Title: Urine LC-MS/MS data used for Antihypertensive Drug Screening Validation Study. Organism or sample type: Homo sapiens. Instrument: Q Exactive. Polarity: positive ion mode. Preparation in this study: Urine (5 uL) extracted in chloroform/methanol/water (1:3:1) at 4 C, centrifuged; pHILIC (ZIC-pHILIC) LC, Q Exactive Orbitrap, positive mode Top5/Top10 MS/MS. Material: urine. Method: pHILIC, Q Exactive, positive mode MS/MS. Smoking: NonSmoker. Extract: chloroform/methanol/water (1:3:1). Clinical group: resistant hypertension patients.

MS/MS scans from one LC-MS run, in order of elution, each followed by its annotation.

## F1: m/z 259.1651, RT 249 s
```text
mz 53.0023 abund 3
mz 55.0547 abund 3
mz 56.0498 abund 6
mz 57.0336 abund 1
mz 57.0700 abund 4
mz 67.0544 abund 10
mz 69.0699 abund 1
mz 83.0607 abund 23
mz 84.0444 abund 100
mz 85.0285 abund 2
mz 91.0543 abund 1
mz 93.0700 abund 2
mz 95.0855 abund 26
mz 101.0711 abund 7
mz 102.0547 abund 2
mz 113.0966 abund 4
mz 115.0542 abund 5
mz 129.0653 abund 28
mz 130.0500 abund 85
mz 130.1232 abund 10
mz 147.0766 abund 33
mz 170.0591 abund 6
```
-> C12H22N2O4, seen as [M+H]+. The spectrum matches Gln-C7:0, C(CCC)CCC(=O)NC(CCC(N)=O)C(=O)O (MSI level 2).
Fragment ions: 56.0498 = C3H6N+ | 57.0700 = C4H9+ from *CCCC | 83.0607 = C4H7N2+ | 84.0444 = C4H6NO+ | 85.0285 = C4H5O2+ | 95.0855 = C7H11+ | 101.0711 = C4H9N2O+ | 102.0547 = C4H8NO2+ | 113.0966 = C7H13O+ from *C(=O)CCCCCC | 129.0653 = C5H9N2O2+ | 130.0500 = C5H8NO3+ from *C(CCC(N)=O)C(=O)O | 130.1232 = C7H16NO+ from *NC(=O)CCCCCC | 147.0766 = C5H11N2O3+ from *NC(CCC(N)=O)C(=O)O

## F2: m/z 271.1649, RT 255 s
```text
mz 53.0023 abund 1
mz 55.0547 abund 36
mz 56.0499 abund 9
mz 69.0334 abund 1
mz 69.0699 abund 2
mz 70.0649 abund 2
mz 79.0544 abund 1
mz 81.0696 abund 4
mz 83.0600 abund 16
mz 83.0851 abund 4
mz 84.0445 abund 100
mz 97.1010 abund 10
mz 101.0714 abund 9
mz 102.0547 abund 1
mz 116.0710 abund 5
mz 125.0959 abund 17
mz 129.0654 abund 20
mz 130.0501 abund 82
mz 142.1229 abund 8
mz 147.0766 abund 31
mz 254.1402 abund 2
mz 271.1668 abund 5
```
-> [M+H]+ of FA 8:1 amide of glutamine, C13H22N2O4; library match, given at the level the spectrum supports.
Fragment ions: 55.0547 = C4H7+ | 56.0499 = C3H6N+ | 69.0334 = C4H5O+ | 69.0699 = C5H9+ | 79.0544 = C6H7+ | 81.0696 = C6H9+ | 83.0600 = C4H7N2+ | 83.0851 = C6H11+ | 84.0445 = C4H6NO+ | 97.1010 = C7H13+ | 101.0714 = C4H9N2O+ | 102.0547 = C4H8NO2+ | 125.0959 = C8H13O+ | 129.0654 = C5H9N2O2+ | 130.0501 = C5H8NO3+ | 142.1229 = C8H16NO+ | 147.0766 = C5H11N2O3+ | 271.1668 = precursor

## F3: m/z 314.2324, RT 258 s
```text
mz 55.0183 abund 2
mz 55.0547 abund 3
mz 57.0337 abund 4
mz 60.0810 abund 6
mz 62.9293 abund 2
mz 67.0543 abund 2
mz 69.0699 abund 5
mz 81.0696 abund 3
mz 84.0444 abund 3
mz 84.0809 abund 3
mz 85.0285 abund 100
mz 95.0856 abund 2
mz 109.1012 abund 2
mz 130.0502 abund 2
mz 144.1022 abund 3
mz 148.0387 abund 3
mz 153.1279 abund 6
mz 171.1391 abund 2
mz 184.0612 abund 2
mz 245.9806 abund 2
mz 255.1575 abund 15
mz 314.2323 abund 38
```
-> Level 3: CAR 10:1 | C17H31NO4 | [M+H]+.
Fragment ions: 60.0810 = C3H10N+ | 69.0699 = C5H9+ | 85.0285 = C4H5O2+ | 153.1279 = C10H17O+ | 314.2323 = precursor

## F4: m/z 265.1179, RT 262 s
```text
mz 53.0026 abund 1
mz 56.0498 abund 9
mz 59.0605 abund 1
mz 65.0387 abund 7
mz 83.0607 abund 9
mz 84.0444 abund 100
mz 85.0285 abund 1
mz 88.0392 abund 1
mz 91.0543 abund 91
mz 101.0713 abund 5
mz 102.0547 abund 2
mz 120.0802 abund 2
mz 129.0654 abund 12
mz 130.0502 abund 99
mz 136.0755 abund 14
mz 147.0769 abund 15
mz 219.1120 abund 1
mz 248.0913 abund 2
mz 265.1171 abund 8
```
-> [M+H]+ of Phenylacetylglutamine (C13H16N2O4); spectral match. NC(=O)CCC(NC(=O)Cc1ccccc1)C(=O)O. Class: Carboxylic acids and derivatives.
Fragment ions: 56.0498 = C3H6N+ | 83.0607 = C4H7N2+ | 84.0444 = C4H6NO+ | 91.0543 = C7H7+ benzyl/tropylium | 101.0713 = C4H9N2O+ | 102.0547 = C4H8NO2+ | 129.0654 = C5H9N2O2+ | 130.0502 = C5H8NO3+ from *C(CCC(N)=O)C(=O)O | 136.0755 = C8H10NO+ from *NC(=O)Cc1ccccc1 | 147.0769 = C5H11N2O3+ from *NC(CCC(N)=O)C(=O)O | 219.1120 = C12H15N2O2+ loss of CH2O2 | 248.0913 = C13H14NO4+ loss of NH3 | 265.1171 = precursor

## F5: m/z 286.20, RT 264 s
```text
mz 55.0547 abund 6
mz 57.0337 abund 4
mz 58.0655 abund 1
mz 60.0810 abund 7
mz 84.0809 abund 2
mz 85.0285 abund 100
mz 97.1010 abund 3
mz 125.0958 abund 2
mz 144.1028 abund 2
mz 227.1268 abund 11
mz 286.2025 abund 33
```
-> CAR 8:1, C15H27NO4, [M+H]+ (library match).
Fragment ions: 55.0547 = C4H7+ | 60.0810 = C3H10N+ | 85.0285 = C4H5O2+ | 97.1010 = C7H13+ | 125.0958 = C8H13O+ | 144.1028 = C7H14NO2+ | 227.1268 = C12H19O4+ loss of C3H9N | 286.2025 = precursor

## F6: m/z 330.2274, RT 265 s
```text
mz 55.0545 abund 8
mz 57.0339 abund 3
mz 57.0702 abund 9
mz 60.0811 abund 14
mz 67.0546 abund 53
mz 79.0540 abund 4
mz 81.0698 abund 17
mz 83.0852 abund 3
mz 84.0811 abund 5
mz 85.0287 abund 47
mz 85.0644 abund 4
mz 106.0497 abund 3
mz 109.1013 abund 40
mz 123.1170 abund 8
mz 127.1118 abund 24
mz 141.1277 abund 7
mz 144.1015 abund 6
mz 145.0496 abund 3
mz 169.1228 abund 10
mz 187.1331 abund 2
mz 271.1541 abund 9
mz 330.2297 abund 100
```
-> CAR 10:1;O, C17H31NO5, [M+H]+; acylcarnitine by its class-specific fragments.
Fragment ions: 55.0545 = C4H7+ | 57.0339 = C3H5O+ | 57.0702 = C4H9+ | 60.0811 = C3H10N+ | 67.0546 = C5H7+ | 79.0540 = C6H7+ | 81.0698 = C6H9+ | 83.0852 = C6H11+ | 84.0811 = C5H10N+ | 85.0287 = C4H5O2+ | 85.0644 = C5H9O+ | 106.0497 = C3H8NO3+ | 109.1013 = C8H13+ | 123.1170 = C9H15+ | 127.1118 = C8H15O+ | 141.1277 = C9H17O+ | 144.1015 = C7H14NO2+ | 145.0496 = C6H9O4+ | 169.1228 = C10H17O2+ | 187.1331 = C10H19O3+ | 271.1541 = C14H23O5+ loss of C3H9N | 330.2297 = precursor

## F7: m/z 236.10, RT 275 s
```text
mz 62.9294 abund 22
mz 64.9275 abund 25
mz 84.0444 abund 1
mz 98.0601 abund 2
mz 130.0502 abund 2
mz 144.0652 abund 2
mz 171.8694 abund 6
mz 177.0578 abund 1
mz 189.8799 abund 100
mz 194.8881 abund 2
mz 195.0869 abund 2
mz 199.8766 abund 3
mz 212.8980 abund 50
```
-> Not annotated.

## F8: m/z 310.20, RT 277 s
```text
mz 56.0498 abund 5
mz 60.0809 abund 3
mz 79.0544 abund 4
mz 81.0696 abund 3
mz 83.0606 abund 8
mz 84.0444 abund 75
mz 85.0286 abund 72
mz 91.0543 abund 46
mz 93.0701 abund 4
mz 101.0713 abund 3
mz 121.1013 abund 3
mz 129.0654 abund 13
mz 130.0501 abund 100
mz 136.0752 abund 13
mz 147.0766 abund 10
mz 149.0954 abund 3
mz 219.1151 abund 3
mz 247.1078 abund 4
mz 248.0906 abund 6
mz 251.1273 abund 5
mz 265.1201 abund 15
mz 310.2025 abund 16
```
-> Level 3: CAR 10:3 | C17H27NO4 | [M+H]+. Double-bond position and branching are not determined.
Fragment ions: 56.0498 = C3H6N+ | 79.0544 = C6H7+ | 84.0444 = C4H6NO+ | 85.0286 = C4H5O2+ | 91.0543 = C7H7+ | 93.0701 = C7H9+ | 130.0501 = C5H8NO3+ | 136.0752 = C8H10NO+ | 251.1273 = C14H19O4+ loss of C3H9N | 310.2025 = precursor

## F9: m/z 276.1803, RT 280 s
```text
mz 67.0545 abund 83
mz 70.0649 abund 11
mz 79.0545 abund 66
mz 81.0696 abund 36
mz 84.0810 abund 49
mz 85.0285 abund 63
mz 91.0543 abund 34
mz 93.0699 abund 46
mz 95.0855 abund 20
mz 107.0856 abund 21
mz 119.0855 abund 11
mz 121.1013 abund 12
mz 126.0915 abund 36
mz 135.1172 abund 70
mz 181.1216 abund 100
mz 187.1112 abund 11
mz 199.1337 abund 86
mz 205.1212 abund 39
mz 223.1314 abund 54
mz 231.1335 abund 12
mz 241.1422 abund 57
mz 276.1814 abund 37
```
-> [M+H]+ of CAR 6:0;O, C13H25NO5 (rule-based lipid annotation).
Fragment ions: 67.0545 = C5H7+ | 70.0649 = C4H8N+ | 79.0545 = C6H7+ | 81.0696 = C6H9+ | 84.0810 = C5H10N+ | 85.0285 = C4H5O2+ | 91.0543 = C7H7+ | 93.0699 = C7H9+ | 95.0855 = C7H11+ | 107.0856 = C8H11+ | 119.0855 = C9H11+ | 121.1013 = C9H13+ | 126.0915 = C7H12NO+ | 135.1172 = C10H15+ | 181.1216 = C11H17O2+ loss of C2H9NO3 | 187.1112 = C13H15O+ loss of H11NO4 | 199.1337 = C11H19O3+ loss of C2H7NO2 | 276.1814 = precursor

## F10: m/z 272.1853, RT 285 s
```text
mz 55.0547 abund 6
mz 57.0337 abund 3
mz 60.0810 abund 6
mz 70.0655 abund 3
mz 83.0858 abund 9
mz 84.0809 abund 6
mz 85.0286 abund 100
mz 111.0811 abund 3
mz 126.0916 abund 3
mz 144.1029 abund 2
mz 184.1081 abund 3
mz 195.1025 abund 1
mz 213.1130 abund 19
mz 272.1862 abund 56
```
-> Level 3: CAR 7:1 | C14H25NO4 | [M+H]+.
Fragment ions: 55.0547 = C4H7+ | 60.0810 = C3H10N+ | 83.0858 = C6H11+ | 84.0809 = C5H10N+ | 85.0286 = C4H5O2+ | 213.1130 = C11H17O4+ loss of C3H9N | 272.1862 = precursor

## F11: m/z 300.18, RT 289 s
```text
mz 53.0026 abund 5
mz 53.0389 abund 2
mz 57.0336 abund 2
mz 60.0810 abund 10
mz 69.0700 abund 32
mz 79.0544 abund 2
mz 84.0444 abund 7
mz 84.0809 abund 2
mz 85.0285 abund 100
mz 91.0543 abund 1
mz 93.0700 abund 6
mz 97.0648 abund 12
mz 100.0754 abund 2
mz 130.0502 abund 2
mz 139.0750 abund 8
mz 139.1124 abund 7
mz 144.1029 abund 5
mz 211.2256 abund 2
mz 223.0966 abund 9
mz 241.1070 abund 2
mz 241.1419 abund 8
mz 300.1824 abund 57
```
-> acylcarnitine; CAR 8:2;O; C15H25NO5; [M+H]+.
Fragment ions: 53.0026 = C3HO+ | 60.0810 = C3H10N+ | 69.0700 = C5H9+ | 84.0444 = C4H6NO+ | 85.0285 = C4H5O2+ | 93.0700 = C7H9+ | 97.0648 = C6H9O+ | 139.0750 = C8H11O2+ | 139.1124 = C9H15O+ | 223.0966 = C12H15O4+ loss of C3H11NO | 300.1824 = precursor

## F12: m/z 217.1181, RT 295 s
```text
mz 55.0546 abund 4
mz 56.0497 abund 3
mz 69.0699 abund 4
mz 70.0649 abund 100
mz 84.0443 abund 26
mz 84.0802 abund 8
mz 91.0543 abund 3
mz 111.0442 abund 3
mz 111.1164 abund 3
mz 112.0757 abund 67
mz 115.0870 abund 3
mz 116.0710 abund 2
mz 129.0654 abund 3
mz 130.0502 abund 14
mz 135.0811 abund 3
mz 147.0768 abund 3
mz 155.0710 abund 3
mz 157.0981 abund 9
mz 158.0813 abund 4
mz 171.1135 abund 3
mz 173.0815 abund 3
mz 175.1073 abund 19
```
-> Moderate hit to 2,5-Bis(acetylamino)pentanoic acid, O=C(C)NCCCC(NC(C)=O)C(=O)O; C9H16N2O4 as [M+H]+. The formula is firmer than the structure.
Fragment ions: 56.0497 = C3H6N+ | 70.0649 = C4H8N+ | 84.0802 = C5H10N+ | 91.0543 = C7H7+ | 111.0442 = C6H7O2+ | 112.0757 = C6H10NO+ | 115.0870 = C5H11N2O+ | 116.0710 = C5H10NO2+ | 129.0654 = C5H9N2O2+ loss of C4H8O2 | 130.0502 = C5H8NO3+ loss of C4H9NO | 155.0710 = C8H11O3+ loss of CH6N2O | 158.0813 = C7H12NO3+ loss of C2H5NO | 171.1135 = C8H15N2O2+ loss of CH2O2 | 173.0815 = C8H13O4+ loss of CH4N2 | 175.1073 = C7H15N2O3+ loss of C2H2O

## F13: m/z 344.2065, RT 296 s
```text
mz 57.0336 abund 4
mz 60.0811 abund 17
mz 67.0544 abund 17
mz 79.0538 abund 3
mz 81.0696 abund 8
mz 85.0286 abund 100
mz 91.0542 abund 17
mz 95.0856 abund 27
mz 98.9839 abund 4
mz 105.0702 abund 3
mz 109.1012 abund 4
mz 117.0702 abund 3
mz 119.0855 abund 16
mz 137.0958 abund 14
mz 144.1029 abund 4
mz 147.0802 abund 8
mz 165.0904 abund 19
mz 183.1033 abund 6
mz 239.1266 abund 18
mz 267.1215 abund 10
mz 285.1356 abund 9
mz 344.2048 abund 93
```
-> Fragments are those of a acylcarnitine. Mass fits CAR 10:2;O2, C17H29NO6, as [M+H]+.
Fragment ions: 60.0811 = C3H10N+ | 67.0544 = C5H7+ | 81.0696 = C6H9+ | 85.0286 = C4H5O2+ | 91.0542 = C7H7+ | 95.0856 = C7H11+ | 119.0855 = C9H11+ | 137.0958 = C9H13O+ | 147.0802 = C10H11O+ | 165.0904 = C10H13O2+ | 344.2048 = precursor

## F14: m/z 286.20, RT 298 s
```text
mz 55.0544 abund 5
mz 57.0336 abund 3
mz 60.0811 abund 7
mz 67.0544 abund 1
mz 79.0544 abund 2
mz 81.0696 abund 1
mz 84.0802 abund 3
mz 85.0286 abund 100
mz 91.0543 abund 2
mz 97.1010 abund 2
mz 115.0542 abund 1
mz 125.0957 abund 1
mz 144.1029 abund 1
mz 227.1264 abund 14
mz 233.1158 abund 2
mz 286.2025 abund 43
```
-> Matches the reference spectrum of CAR 8:1: C15H27NO4, ion [M+H]+.
Fragment ions: 55.0544 = C4H7+ | 60.0811 = C3H10N+ | 85.0286 = C4H5O2+ | 97.1010 = C7H13+ | 125.0957 = C8H13O+ | 286.2025 = precursor

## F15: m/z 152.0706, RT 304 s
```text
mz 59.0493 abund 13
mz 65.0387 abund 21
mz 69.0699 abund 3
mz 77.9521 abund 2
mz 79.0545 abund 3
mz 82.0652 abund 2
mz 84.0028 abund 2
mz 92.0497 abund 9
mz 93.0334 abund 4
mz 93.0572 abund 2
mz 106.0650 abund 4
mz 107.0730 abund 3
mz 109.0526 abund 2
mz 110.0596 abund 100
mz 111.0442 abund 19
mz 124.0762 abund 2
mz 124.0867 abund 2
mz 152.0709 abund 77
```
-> [M+H]+ of 2-Acetamidophenol (C8H9NO2); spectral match. C(C)(=O)Nc1ccccc1O Could also be Acetaminophen (CC(=O)Nc1ccc(O)cc1).
Fragment ions: 65.0387 = C5H5+ loss of C3H5NO2 | 82.0652 = C5H8N+ loss of C3H2O2 | 92.0497 = C6H6N+ loss of C2H4O2 | 93.0334 = C6H5O+ loss of C2H5NO | 110.0596 = C6H8NO+ loss of C2H2O | 111.0442 = C6H7O2+ loss of C2H3N | 152.0709 = precursor

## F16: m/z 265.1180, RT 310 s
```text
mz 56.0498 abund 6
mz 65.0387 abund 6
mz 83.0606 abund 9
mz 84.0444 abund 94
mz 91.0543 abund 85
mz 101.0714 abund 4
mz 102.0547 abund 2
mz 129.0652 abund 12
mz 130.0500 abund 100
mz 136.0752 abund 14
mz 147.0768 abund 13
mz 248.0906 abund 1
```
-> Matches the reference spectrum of Phenylacetylglutamine. Formula C13H16N2O4, ion [M+H]+, structure NC(=O)CCC(NC(=O)Cc1ccccc1)C(=O)O.
Fragment ions: 56.0498 = C3H6N+ | 83.0606 = C4H7N2+ | 84.0444 = C4H6NO+ | 91.0543 = C7H7+ benzyl/tropylium | 101.0714 = C4H9N2O+ | 102.0547 = C4H8NO2+ | 129.0652 = C5H9N2O2+ | 130.0500 = C5H8NO3+ from *C(CCC(N)=O)C(=O)O | 136.0752 = C8H10NO+ from *NC(=O)Cc1ccccc1 | 147.0768 = C5H11N2O3+ from *NC(CCC(N)=O)C(=O)O

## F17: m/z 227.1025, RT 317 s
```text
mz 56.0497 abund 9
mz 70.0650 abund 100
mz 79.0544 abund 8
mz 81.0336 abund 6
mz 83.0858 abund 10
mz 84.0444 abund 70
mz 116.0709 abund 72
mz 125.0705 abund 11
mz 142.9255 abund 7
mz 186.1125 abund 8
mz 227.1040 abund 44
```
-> Formula C10H14N2O4, ion [M+H]+. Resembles PyroGlu-Pro (O=C1CCC(C(=O)N2CCCC2C(=O)O)N1) but not peak for peak; possibly an isomer.
Fragment ions: 56.0497 = C3H6N+ | 70.0650 = C4H8N+ | 84.0444 = C4H6NO+ | 116.0709 = C5H10NO2+ | 125.0705 = C6H9N2O+ | 227.1040 = precursor

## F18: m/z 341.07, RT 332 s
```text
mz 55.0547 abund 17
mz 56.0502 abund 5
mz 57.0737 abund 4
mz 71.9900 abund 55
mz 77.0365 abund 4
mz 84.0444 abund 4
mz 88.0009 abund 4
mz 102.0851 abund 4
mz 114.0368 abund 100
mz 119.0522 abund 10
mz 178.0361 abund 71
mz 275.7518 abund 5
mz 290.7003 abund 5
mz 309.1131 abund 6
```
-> No confident match or formula.

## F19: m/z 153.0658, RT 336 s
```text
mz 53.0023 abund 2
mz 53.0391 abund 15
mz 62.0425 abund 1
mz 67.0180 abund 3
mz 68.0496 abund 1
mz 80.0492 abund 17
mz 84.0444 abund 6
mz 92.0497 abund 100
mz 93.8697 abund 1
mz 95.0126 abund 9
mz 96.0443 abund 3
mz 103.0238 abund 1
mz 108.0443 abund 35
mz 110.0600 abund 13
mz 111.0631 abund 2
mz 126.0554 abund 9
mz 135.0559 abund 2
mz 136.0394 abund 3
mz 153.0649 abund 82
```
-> Level 3: C7H8N2O2 | [M+H]+ | Cn1ccc(=O)c(C(=N)O)c1 or isomer. Compound class: Organoheterocyclic compounds / Pyridines and derivatives.
Fragment ions: 53.0023 = C3HO+ | 53.0391 = C4H5+ | 67.0180 = C4H3O+ loss of C3H6N2O | 68.0496 = C4H6N+ loss of C3H3NO2 | 80.0492 = C5H6N+ loss of C2H3NO2 | 84.0444 = C4H6NO+ loss of C3H3NO | 92.0497 = C6H6N+ loss of CH3NO2 | 95.0126 = C5H3O2+ loss of C2H6N2 | 108.0443 = C6H6NO+ loss of CH3NO | 136.0394 = C7H6NO2+ loss of NH3 | 153.0649 = precursor

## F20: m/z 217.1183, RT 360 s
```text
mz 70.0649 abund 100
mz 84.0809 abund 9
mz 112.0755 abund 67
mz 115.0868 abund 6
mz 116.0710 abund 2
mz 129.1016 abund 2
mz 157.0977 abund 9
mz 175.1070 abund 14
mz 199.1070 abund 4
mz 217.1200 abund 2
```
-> Level 2: 2,5-Bis(acetylamino)pentanoic acid | C9H16N2O4 | [M+H]+ | CC(=O)NCCCC(NC(C)=O)C(=O)O. (Organic acids and derivatives > Carboxylic acids and derivatives).
Fragment ions: 70.0649 = C4H8N+ | 84.0809 = C5H10N+ | 112.0755 = C6H10NO+ | 115.0868 = C5H11N2O+ | 116.0710 = C5H10NO2+ | 129.1016 = C6H13N2O+ loss of C3H4O3 | 157.0977 = C7H13N2O2+ loss of C2H4O2 | 175.1070 = C7H15N2O3+ loss of C2H2O | 199.1070 = C9H15N2O3+ loss of H2O | 217.1200 = precursor
